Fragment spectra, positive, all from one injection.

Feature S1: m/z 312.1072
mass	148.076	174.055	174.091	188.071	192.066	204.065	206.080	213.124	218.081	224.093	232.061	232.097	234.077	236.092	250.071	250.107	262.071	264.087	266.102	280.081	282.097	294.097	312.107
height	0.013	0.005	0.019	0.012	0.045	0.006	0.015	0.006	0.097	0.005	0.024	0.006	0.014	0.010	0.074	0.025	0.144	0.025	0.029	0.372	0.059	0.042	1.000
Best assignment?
Tentative composition C14H18NO7+. Estimated probability 0.75. Observed at 0.9 min.
Annotated peaks: 312.107 C14H18NO7+ precursor | 294.097 C14H16NO6+ loss of H2O | 282.097 C13H16NO6+ loss of CH2O | 280.081 C13H14NO6+ loss of CH4O | 266.102 C13H16NO5+ loss of CH2O2 | 264.087 C13H14NO5+ loss of CH4O2 | 262.071 C13H12NO5+ loss of CH6O2 | 250.107 C13H16NO4+ loss of CH2O3 | 250.071 C12H12NO5+ loss of C2H6O2 | 232.061 C12H10NO4+ loss of C2H8O3 | 218.081 C12H12NO3+ loss of C2H6O4 | 192.066 C10H10NO3+ loss of C4H8O4 | 174.091 C11H12NO+ loss of C3H6O6

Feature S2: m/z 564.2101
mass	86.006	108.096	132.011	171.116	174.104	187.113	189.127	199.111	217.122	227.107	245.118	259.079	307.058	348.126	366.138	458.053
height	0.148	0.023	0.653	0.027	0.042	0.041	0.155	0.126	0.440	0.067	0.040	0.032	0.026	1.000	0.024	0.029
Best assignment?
Unassigned. Observed at 2.5 min.

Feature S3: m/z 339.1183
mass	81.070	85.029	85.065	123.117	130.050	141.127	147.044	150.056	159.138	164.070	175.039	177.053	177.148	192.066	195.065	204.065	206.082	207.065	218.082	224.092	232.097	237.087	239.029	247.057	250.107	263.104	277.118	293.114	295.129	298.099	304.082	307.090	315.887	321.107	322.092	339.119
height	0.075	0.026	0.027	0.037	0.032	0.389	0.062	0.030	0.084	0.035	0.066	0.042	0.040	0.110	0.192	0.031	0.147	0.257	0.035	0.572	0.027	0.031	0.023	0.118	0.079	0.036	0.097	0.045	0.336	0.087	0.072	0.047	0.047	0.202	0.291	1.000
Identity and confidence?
Composition C15H19N2O7+; not identified further. Class: Carboxylic acids and derivatives. Estimated probability 0.95. Observed at 2.6 min.
Annotated peaks: 339.119 C15H19N2O7+ precursor | 304.082 C15H14NO6+ loss of H2O + NH3 | 295.129 C14H19N2O5+ loss of CO2 | 293.114 C14H17N2O5+ loss of CH2O2 | 277.118 C14H17N2O4+ loss of CH2O3 | 263.104 C13H15N2O4+ loss of C2H4O3 | 250.107 C13H16NO4+ loss of C2H3NO3 | 247.057 C8H11N2O7+ loss of C7H8 | 237.087 C11H13N2O4+ loss of C4H6O3 | 232.097 C13H14NO3+ loss of C2H5NO4 | 224.092 C11H14NO4+ loss of C4H5NO3 | 218.082 C12H12NO3+ loss of C3H7NO4 | 207.065 C11H11O4+ loss of C4H8N2O3 | 206.082 C11H12NO3+ loss of C4H7NO4 | 195.065 C10H11O4+ loss of C5H8N2O3 | 192.066 C10H10NO3+ loss of C5H9NO4 | 175.039 C10H7O3+ loss of C5H12N2O4 | 164.070 C9H10NO2+ loss of C6H9NO5 | 150.056 C8H8NO2+ loss of C7H11NO5 | 147.044 C9H7O2+ loss of C6H12N2O5 | 130.050 C5H8NO3+ | 123.117 C9H15+ | 85.065 C5H9O+ | 85.029 C4H5O2+ | 81.070 C6H9+

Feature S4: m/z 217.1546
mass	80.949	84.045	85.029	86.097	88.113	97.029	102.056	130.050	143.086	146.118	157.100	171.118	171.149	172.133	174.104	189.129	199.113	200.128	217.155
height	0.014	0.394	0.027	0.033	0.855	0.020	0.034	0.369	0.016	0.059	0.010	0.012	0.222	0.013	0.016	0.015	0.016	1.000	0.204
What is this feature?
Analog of Theanine (CCNC(=O)CCC(N)C(=O)O); mass difference +42.0470, +C3H6. So [M+H]+ of C10H20N2O3. The link is tentative. Observed at 2.6 min.
Annotated peaks: 217.155 C10H21N2O3+ precursor | 200.128 C10H18NO3+ loss of NH3 | 172.133 C9H18NO2+ loss of CH3NO | 171.149 C9H19N2O+ loss of CH2O2 | 130.050 C5H8NO3+ loss of C5H13N | 88.113 C5H14N+ loss of C5H7NO3 | 85.029 C4H5O2+ loss of C6H16N2O | 84.045 C4H6NO+ loss of C6H15NO2

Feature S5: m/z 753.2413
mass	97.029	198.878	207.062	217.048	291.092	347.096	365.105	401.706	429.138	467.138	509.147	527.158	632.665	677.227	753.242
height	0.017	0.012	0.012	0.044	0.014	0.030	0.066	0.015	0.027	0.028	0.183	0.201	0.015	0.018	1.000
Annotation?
Likely formula C29H46O21 ([M+Na]+, ion C29H46NaO21+). Estimated probability 0.97. Observed at 2.7 min.
Annotated peaks: 753.242 C29H46NaO21+ precursor | 677.227 C27H42NaO18+ loss of C2H4O3 | 527.158 C18H32NaO16+ | 509.147 C18H30NaO15+ | 467.138 C16H28NaO14+ | 429.138 C17H26NaO11+ | 365.105 C12H22NaO11+ | 347.096 C12H20NaO10+ | 217.048 C10H10NaO4+ | 97.029 C5H5O2+

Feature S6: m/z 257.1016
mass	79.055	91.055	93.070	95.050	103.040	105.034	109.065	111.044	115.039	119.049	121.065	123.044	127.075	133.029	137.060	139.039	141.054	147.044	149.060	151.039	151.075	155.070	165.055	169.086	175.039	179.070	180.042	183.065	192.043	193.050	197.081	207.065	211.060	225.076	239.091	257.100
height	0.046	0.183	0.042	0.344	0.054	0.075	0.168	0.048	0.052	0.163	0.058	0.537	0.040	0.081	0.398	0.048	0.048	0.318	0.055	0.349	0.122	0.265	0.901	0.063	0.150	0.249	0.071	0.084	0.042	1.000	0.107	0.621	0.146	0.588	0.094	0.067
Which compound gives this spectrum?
Likely formula C12H16O6 ([M+H]+, ion C12H17O6+). Estimated probability 0.86. Observed at 2.7 min.
Annotated peaks: 257.100 C12H17O6+ precursor | 225.076 C11H13O5+ loss of CH4O | 211.060 C10H11O5+ loss of C2H6O | 207.065 C11H11O4+ loss of CH6O2 | 197.081 C10H13O4+ loss of C2H4O2 | 193.050 C10H9O4+ loss of C2H8O2 | 183.065 C9H11O4+ loss of C3H6O2 | 179.070 C10H11O3+ loss of C2H6O3 | 175.039 C10H7O3+ loss of C2H10O3 | 169.086 C9H13O3+ loss of C3H4O3 | 165.055 C9H9O3+ loss of C3H8O3 | 155.070 C8H11O3+ loss of C4H6O3 | 151.075 C9H11O2+ loss of C3H6O4 | 151.039 C8H7O3+ loss of C4H10O3 | 149.060 C9H9O2+ loss of C3H8O4 | 147.044 C9H7O2+ loss of C3H10O4 | 141.054 C7H9O3+ loss of C5H8O3 | 139.039 C7H7O3+ loss of C5H10O3 | 137.060 C8H9O2+ loss of C4H8O4 | 133.029 C8H5O2+ loss of C4H12O4 | 123.044 C7H7O2+ loss of C5H10O4 | 121.065 C8H9O+ loss of C4H8O5 | 119.049 C8H7O+ loss of C4H10O5 | 115.039 C5H7O3+ loss of C7H10O3 | 111.044 C6H7O2+ loss of C6H10O4 | 109.065 C7H9O+ loss of C5H8O5 | 105.034 C7H5O+ loss of C5H12O5 | 103.040 C4H7O3+ loss of C8H10O3 | 95.050 C6H7O+ loss of C6H10O5 | 93.070 C7H9+ loss of C5H8O6 | 91.055 C7H7+ loss of C5H10O6 | 79.055 C6H7+ loss of C6H10O6

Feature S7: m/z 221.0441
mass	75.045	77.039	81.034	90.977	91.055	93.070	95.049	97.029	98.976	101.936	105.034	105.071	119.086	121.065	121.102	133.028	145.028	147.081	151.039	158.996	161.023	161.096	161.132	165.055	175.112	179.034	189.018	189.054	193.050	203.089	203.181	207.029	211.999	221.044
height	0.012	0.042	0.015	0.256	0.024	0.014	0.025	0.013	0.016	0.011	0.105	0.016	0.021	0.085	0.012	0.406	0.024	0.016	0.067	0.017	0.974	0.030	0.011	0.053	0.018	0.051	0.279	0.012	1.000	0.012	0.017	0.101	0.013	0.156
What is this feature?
Level 3: related to the [M+H-H2O]+ ion of IsoFerulic acid, COc1ccc(C=CC(=O)O)cc1O, with +CO2 (+43.9898 Da). That gives C11H9O5+. Treat the relationship as a lead only. Observed at 2.9 min.
Annotated peaks: 221.044 C11H9O5+ precursor | 207.029 C10H7O5+ loss of CH2 | 193.050 C10H9O4+ loss of CO | 179.034 C9H7O4+ loss of C2H2O | 165.055 C9H9O3+ loss of C2O2 | 161.023 C9H5O3+ loss of C2H4O2 | 151.039 C8H7O3+ loss of C3H2O2 | 145.028 C9H5O2+ loss of C2H4O3 | 133.028 C8H5O2+ loss of C3H4O3 | 121.065 C8H9O+ loss of C3O4 | 105.034 C7H5O+ loss of C4H4O4 | 97.029 C5H5O2+ loss of C6H4O3 | 91.055 C7H7+ loss of C4H2O5

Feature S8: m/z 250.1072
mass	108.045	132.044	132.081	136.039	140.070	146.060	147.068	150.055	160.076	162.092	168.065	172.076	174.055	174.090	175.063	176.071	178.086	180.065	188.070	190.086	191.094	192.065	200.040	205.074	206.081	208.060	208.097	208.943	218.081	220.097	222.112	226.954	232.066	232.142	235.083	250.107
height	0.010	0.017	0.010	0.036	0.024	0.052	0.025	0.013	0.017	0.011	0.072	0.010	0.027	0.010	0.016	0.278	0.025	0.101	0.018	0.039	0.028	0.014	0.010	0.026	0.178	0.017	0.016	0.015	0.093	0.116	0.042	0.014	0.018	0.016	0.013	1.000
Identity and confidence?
Composition C13H16NO4+; not identified further. Estimated probability 0.99. Observed at 2.9 min.
Annotated peaks: 250.107 C13H16NO4+ precursor | 222.112 C12H16NO3+ loss of CO | 220.097 C12H14NO3+ loss of CH2O | 218.081 C12H12NO3+ loss of CH4O | 208.097 C11H14NO3+ loss of C2H2O | 208.060 C10H10NO4+ loss of C3H6 | 206.081 C11H12NO3+ loss of C2H4O | 192.065 C10H10NO3+ loss of C3H6O | 191.094 C11H13NO2+• | 190.086 C11H12NO2+ loss of C2H4O2 | 188.070 C11H10NO2+ loss of C2H6O2 | 180.065 C9H10NO3+ loss of C4H6O | 176.071 C10H10NO2+ loss of C3H6O2 | 174.055 C10H8NO2+ loss of C3H8O2 | 168.065 C8H10NO3+ loss of C5H6O | 162.092 C10H12NO+ loss of C3H4O3 | 160.076 C10H10NO+ loss of C3H6O3 | 150.055 C8H8NO2+ loss of C5H8O2 | 146.060 C9H8NO+ loss of C4H8O3 | 140.070 C7H10NO2+ loss of C6H6O2 | 136.039 C7H6NO2+ loss of C6H10O2 | 132.044 C8H6NO+ loss of C5H10O3

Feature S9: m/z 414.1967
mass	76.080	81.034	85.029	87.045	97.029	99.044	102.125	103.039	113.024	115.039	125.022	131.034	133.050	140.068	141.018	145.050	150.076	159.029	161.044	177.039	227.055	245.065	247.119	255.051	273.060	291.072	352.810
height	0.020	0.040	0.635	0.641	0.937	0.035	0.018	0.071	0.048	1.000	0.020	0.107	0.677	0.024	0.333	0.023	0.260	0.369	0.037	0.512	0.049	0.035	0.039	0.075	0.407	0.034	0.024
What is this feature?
Composition C16H32NO11+; not identified further. Estimated probability 1.00. Observed at 2.9 min.
Annotated peaks: 227.055 C10H11O6+ loss of C6H21NO5 | 177.039 C6H9O6+ | 159.029 C6H7O5+ | 150.076 C5H12NO4+ | 141.018 C6H5O4+ | 133.050 C5H9O4+ | 131.034 C5H7O4+ | 115.039 C5H7O3+ | 113.024 C5H5O3+ | 103.039 C4H7O3+ | 97.029 C5H5O2+ | 87.045 C4H7O2+ | 85.029 C4H5O2+

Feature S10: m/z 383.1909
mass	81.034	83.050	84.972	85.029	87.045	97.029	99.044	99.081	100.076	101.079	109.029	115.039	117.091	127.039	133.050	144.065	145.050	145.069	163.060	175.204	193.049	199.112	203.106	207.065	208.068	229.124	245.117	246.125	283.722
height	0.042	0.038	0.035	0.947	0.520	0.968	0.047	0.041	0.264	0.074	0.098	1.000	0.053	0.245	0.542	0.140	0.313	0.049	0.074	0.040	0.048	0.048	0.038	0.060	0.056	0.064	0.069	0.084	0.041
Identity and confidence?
Likely formula C16H30O10 ([M+H]+, ion C16H31O10+). Estimated probability 0.94. Observed at 3.0 min.
Annotated peaks: 207.065 C11H11O4+ loss of C5H20O6 | 199.112 C14H15O+ loss of C2H16O9 | 193.049 C10H9O4+ loss of C6H22O6 | 163.060 C6H11O5+ | 145.050 C6H9O4+ | 133.050 C5H9O4+ | 127.039 C6H7O3+ | 117.091 C6H13O2+ | 115.039 C5H7O3+ | 109.029 C6H5O2+ | 99.081 C6H11O+ | 99.044 C5H7O2+ | 97.029 C5H5O2+ | 87.045 C4H7O2+ | 85.029 C4H5O2+ | 81.034 C5H5O+

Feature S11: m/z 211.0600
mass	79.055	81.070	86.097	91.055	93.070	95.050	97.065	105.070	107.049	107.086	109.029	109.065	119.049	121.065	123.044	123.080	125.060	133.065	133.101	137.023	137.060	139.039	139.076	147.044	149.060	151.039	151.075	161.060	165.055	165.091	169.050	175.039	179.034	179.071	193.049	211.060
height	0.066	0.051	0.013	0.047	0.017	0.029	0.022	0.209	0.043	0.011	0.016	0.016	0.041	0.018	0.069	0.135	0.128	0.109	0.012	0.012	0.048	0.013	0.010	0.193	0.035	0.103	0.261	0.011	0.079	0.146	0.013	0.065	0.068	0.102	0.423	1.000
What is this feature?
Composition C10H11O5+; not identified further. Estimated probability 1.00. Observed at 3.1 min.
Annotated peaks: 211.060 C10H11O5+ precursor | 193.049 C10H9O4+ loss of H2O | 179.034 C9H7O4+ loss of CH4O | 175.039 C10H7O3+ loss of 2 H2O | 165.055 C9H9O3+ loss of CH2O2 | 151.039 C8H7O3+ loss of C2H4O2 | 149.060 C9H9O2+ loss of CH2O3 | 147.044 C9H7O2+ loss of CH2O2 + H2O | 137.060 C8H9O2+ loss of C2H2O3 | 133.065 C9H9O+ loss of CH2O4 | 125.060 C7H9O2+ loss of C3H2O3 | 123.080 C8H11O+ loss of C2O4 | 123.044 C7H7O2+ loss of C3H4O3 | 121.065 C8H9O+ loss of C2H2O4 | 119.049 C8H7O+ loss of C2H4O4 | 107.049 C7H7O+ loss of C3H4O4 | 105.070 C8H9+ loss of C2H2O5 | 97.065 C6H9O+ loss of C4H2O4 | 95.050 C6H7O+ loss of C4H4O4 | 93.070 C7H9+ loss of C3H2O5 | 91.055 C7H7+ loss of C3H4O5 | 81.070 C6H9+ loss of C4H2O5 | 79.055 C6H7+ loss of C4H4O5

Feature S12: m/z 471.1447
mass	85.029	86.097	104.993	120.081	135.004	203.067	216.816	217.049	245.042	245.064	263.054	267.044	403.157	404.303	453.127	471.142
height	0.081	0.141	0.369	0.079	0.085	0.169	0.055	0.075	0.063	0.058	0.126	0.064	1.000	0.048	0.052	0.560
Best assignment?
Unassigned. Observed at 3.1 min.

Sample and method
Sample origin: Stachytarpheta cayennensis
MS platform: Q Exactive
This injection: extract: methanol-water (4:1); material: plant; method: C18 reverse phase, positive mode, Q Exactive; latitude and longitude as deposited: 21.64 N, 158.06 W
Study: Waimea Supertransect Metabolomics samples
